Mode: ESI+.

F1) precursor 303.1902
strong (>30%): 144.103 [C7H14NO2+]
medium (5-30%): 158.118 [C8H16NO2+] 98.097 [C6H12N+] 135.081 [C9H11O+] 145.107 157.133 130.065 [C9H8N+] 193.114 159.116 140.121 258.087
weak (<5%): 157.058 117.064 257.135 271.996 270.934 275.072 201.109 238.131 222.107 191.038
Call: Likely formula C14H26N2O5 ([M+H]+, ion C14H27N2O5+). Class: Carboxylic acids and derivatives. Observed at 133 s.

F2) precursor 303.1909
strong (>30%): 144.103 [C7H14NO2+]
medium (5-30%): 158.118 [C8H16NO2+] 98.102 143.083 [C6H11N2O2+] 97.071 124.992 151.984 116.070 176.061 116.988
weak (<5%): 116.104 188.002 215.128 [C11H19O4+] 160.126 277.134 131.089 158.079
Call: Likely formula C14H26N2O5 ([M+H]+, ion C14H27N2O5+). Observed at 135 s.

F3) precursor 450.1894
strong (>30%): 145.062 [C5H9N2O3+] 177.035 130.052 199.072 [C8H11N2O4+]
medium (5-30%): 181.062 [C8H9N2O3+] 288.064 99.057 153.065 256.091 195.044 131.048 [C7H5N3+•] 220.139 285.125 [C16H17N2O3+] 178.019 231.054 [C6H15O7S+] 110.073 127.052 [C5H7N2O2+] 393.215 306.070 203.109 146.062 185.038 [C7H9N2O2S+] 274.105 [C10H16N3O6+] 200.073 160.006 [C5H6NO3S+] 175.084 243.049 [C14H11O2S+] 239.141 [C12H19N2O3+]
Call: Likely formula C18H31N3O8S ([M+H]+, ion C18H32N3O8S+). Observed at 170 s.

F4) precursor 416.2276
strong (>30%): 216.123 [C10H18NO4+]
medium (5-30%): 159.066 [C7H11O4+] 202.108 [C9H16NO4+] 123.117 [C9H15+] 416.225 [C20H34NO8+ precursor] 217.127 242.139 [C12H20NO4+]
weak (<5%): 102.093 [C5H12NO+] 115.040 [C5H7O3+] 248.114 176.094 160.069 99.045 203.109 200.093 229.129 144.064 213.121 220.102 110.071 145.046 233.146 162.077 414.214 159.110 173.129 119.036 315.109
Call: Likely formula C20H33NO8 ([M+H]+, ion C20H34NO8+). Observed at 170 s.
Ranked candidates for C20H33NO8 [M+H]+: COC(=O)CCC(=O)OCCN1C(C)(C)CC(OC(=O)CCC(=O)O)CC1(C)C (in silico) 17%; none of these 83%

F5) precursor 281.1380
strong (>30%): 203.071 [C12H11O3+] 175.076 [C11H11O2+] 221.081 [C12H13O4+] 131.086 [C10H11+] 199.112 [C14H15O+] 177.093 171.119 129.071 [C10H9+] 143.084 149.097 [C10H13O+]
medium (5-30%): 217.121 145.101 147.080 156.095 245.118 [C15H17O3+] 157.100 141.070 [C11H9+] 222.085 119.085 [C9H11+] 183.117 [C14H15+] 227.107 [C15H15O2+] 204.074 159.080 [C11H11O+] 189.125 181.103 [C14H13+] 246.119 107.086 [C8H11+] 176.080
Call: Likely formula C15H20O5 ([M+H]+, ion C15H21O5+). Class: Prenol lipids. Observed at 189 s.
Ranked candidates for C15H20O5 [M+H]+: Koningic acid, CC(C)C1CCC2(CO2)C2C(=O)OCC(C(=O)O)=CC12 15%; CC(C)C1CCC2=C(C(=O)OC2)C1C=C(CO)C(=O)O 12%; none of these 73%

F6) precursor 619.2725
strong (>30%): 321.130 [C24H17O+] 540.006
medium (5-30%): 322.134 477.989 558.016 393.971 475.993 455.987
weak (<5%): 413.978 415.971 331.954 351.961 323.136 541.005 457.985 289.945 373.963 353.957 125.992 318.123 395.969 287.946 333.949 478.979 269.937 291.939 311.947 290.927
Call: The ion is C30H44NaO12+. Observed at 190 s.

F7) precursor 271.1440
strong (>30%): 214.074 [C12H10N2O2+•]
medium (5-30%): 271.143 [C16H19N2O2+ precursor] 215.079 199.051 [C11H7N2O2+]
weak (<5%): 159.067 216.084 200.055 185.072 [C11H9N2O+] 204.064
Call: Quinolactacin A, C16H18N2O2, [M+H]+, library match (level 2). SMILES CCC(C)C1NC(=O)c2c1n(C)c1ccccc1c2=O. Observed at 204 s.

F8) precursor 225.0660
strong (>30%): 179.061 [C12H7N2+] 225.065 [C13H9N2O2+ precursor] 207.056 [C13H7N2O+]
medium (5-30%): 197.071 180.063 198.074
weak (<5%): 170.059 181.074 208.059 152.050 [C11H6N+] 171.055 [C10H7N2O+] 209.066 182.111 184.964 177.056 175.056 219.069 202.898
Call: C13H8N2O2, seen as [M+H]+. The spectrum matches phenazine-1-carboxylic acid, O=C(O)c1cccc2nc3ccccc3nc12 (MSI level 2). Compound class: Organoheterocyclic compounds / Diazanaphthalenes. Observed at 250 s.

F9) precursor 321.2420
strong (>30%): 275.238 [C19H31O+] 147.118 [C11H15+] 145.102 [C11H13+] 133.101 [C10H13+] 173.133 [C13H17+] 201.164 [C15H21+] 161.132 [C12H17+] 177.165 [C13H21+] 187.147 159.116 175.150 105.070 [C8H9+] 149.133 [C11H17+] 121.102 [C9H13+]
medium (5-30%): 95.088 257.226 [C19H29+] 135.115 193.123 [C12H17O2+] 119.088 189.163 131.085 [C10H11+] 134.106 107.084 123.117 [C9H15+] 231.210 285.221 163.149 [C12H19+] 109.102 [C8H13+]
Call: The ion is C20H33O3+. Observed at 264 s.

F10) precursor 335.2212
strong (>30%): 253.195 [C19H25+] 171.117 [C13H15+] 173.134 [C13H17+] 159.118 [C12H15+] 271.205 145.102 [C11H13+] 289.218 [C19H29O2+] 119.086 [C9H11+] 147.118 [C11H15+] 161.132 [C12H17+] 215.140 197.132 183.118 [C14H15+] 254.198 299.200 157.102 [C12H13+]
medium (5-30%): 211.148 105.071 131.086 [C10H11+] 117.072 169.103 187.148 [C14H19+] 135.118 [C10H15+] 121.103 [C9H13+] 175.148 [C13H19+] 193.124 172.122 109.101 [C8H13+]
Call: The ion is C20H31O4+. Observed at 271 s.

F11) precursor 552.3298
strong (>30%): 184.073 [C5H15NO4P+]
medium (5-30%): 104.108 [C5H14NO+] 464.241 [C21H39NO8P+]
weak (<5%): 185.076 125.001 465.239 518.327 446.227 258.112 466.245 239.093 519.331 210.090 354.173
Call: Likely formula C26H50NO9P ([M+H]+, ion C26H51NO9P+). Observed at 300 s.

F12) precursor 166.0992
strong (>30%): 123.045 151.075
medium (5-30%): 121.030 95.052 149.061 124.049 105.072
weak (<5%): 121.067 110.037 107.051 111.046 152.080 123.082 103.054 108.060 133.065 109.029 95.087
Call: No confident match or formula. Observed at 323 s.

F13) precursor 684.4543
strong (>30%): 266.211 [C14H26N4O+•] 422.264 325.247 [C13H33N4O5+] 335.231 284.221 270.145 [C12H20N3O4+] 238.215
medium (5-30%): 440.270 353.242 245.188 [C12H25N2O3+] 173.130 184.076 [C12H10NO+] 423.265 404.256 [C22H34N3O4+] 201.127 [C12H15N3+•] 157.059 332.219 [C15H30N3O5+] 535.355 [C33H47N2O4+] 267.215 571.376 [C33H51N2O6+] 175.071 395.268 684.458 [C34H62N5O9+ precursor] 288.153 [C7H22N5O7+] 405.261 [C19H37N2O7+] 394.267 [C16H36N5O6+] 439.290 457.303 [C22H41N4O6+]
Call: Likely formula C34H61N5O9 ([M+H]+, ion C34H62N5O9+). Class: Peptidomimetics. Observed at 400 s.

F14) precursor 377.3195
strong (>30%): 157.101 [C12H13+] 159.117 [C12H15+]
medium (5-30%): 377.315 158.105 197.131 311.288 102.092 249.163 368.356 211.147 149.132 [C11H17+] 251.178 171.118 [C13H15+] 142.078 195.114 185.133 [C14H17+] 123.115 375.306 237.162 225.165 [C17H21+] 160.119 223.149 [C17H19+]
weak (<5%): 250.164 252.184 235.154 143.085 184.118 183.120
Call: The ion is C28H41+. Another ion of the same compound would help confirm this. Observed at 416 s.

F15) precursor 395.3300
strong (>30%): 211.149 [C16H19+] 157.102 [C12H13+] 253.193 199.149 [C15H19+] 251.179 197.132 213.164 [C16H21+] 225.163 183.117 [C14H15+] 159.117 [C12H15+] 185.134 [C14H17+] 223.149 [C17H19+]
medium (5-30%): 209.134 [C16H17+] 237.163 377.319 169.102 [C13H13+] 109.103 145.102 [C11H13+] 212.150 293.225 195.118 [C15H15+] 143.086 [C11H11+] 171.119 252.186 271.208 [C19H27O+] 155.083 107.087 [C8H11+] 395.324
Call: The ion is C28H43O+. Class: Steroids and steroid derivatives. Observed at 430 s.
Ranked candidates: Cerevisterol, CC(C)C(C)C=CC(C)C1CCC2C3=CC(O)C4(O)CC(O)CCC4(C)C3CCC21C as [M+H-2H2O]+ 16%; ergosta-5,7,22,24(28)-tetraen-3beta-ol, C=C(C=CC(C)C1CCC2C3=CC=C4CC(O)CCC4(C)C3CCC21C)C(C)C as [M+H]+ 14%; 2beta,3beta,12alpha-trihydroxyergosta-7,22-diene, CC(C)C(C)C=CC(C)C1CCC2C3=CCC4CC(O)C(O)CC4(C)C3CC(O)C21C as [M+H-2H2O]+ 6%; none of these 64%

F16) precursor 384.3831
strong (>30%): 296.297 [C19H38NO+]
medium (5-30%): 297.293 226.255 [C15H32N+] 384.386 [C24H50NO2+ precursor] 298.310 382.439 184.174 212.234 114.130 197.016 109.103 280.296 340.364 128.147 352.361 352.387 366.371 142.161 [C9H20N+] 96.093 105.047 297.341 338.374 198.189
weak (<5%): 95.085 238.249 231.194 195.005 285.311
Call: The ion is C24H50NO2+. Observed at 543 s.

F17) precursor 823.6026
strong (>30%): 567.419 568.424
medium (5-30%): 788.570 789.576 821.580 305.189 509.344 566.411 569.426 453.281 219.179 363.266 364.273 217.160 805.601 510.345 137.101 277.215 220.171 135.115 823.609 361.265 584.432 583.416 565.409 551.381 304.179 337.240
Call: Unassigned. Observed at 555 s.

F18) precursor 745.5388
strong (>30%): 433.307 [C21H36FN9+•] 657.445 [C38H54FN8O+] 434.310
medium (5-30%): 658.453 [C38H55FN8O+•] 335.217 [C24H28F+] 745.537 [C42H66FN10O+ precursor] 492.314 [C29H39FN5O+] 247.132 [C11H15N6O+] 659.458 727.529 [C42H64FN10+]
weak (<5%): 435.317 [C29H40FN2+] 505.322 [C28H38FN8+] 317.203 728.520 336.227 451.316 493.319 657.376 207.100 629.442 729.523 506.319 615.433 640.439 729.585 176.118 576.405 393.318
Call: Ion C42H66FN10O+; neutral C42H65FN10O, RDBE 15; structure open. Observed at 609 s.

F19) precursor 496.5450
strong (>30%): 300.326 [C19H42NO+] 494.567
medium (5-30%): 301.329 282.316 [C19H40N+]
weak (<5%): 242.285 283.314 296.324 240.265 493.555 270.314 272.290 284.327 163.148 310.348 328.346 311.171 185.004 327.373 149.128 297.295 250.259 268.306 480.460 450.492 352.363 479.556
Call: The ion is C33H70NO+. Observed at 696 s.

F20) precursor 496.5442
strong (>30%): 300.326 [C19H42NO+] 494.564
medium (5-30%): 301.330 284.328 282.317 [C19H40N+]
weak (<5%): 283.307 494.481 297.292 300.262 97.067 352.362 117.957 476.501 328.358 256.230 285.295 302.333 242.296 326.822 235.136 267.135
Call: The ion is C33H70NO+. Observed at 697 s.

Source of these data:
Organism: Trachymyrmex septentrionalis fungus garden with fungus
Acquired on: maXis
Study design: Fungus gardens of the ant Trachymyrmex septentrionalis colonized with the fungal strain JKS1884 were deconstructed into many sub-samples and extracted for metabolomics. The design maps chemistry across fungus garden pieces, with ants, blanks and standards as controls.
Material: fungus garden
Strain: JKS1884
Extract: dichloromethane-methanol 2:1
Method: C18 reverse phase, ESI positive, maXis Q-TOF
Data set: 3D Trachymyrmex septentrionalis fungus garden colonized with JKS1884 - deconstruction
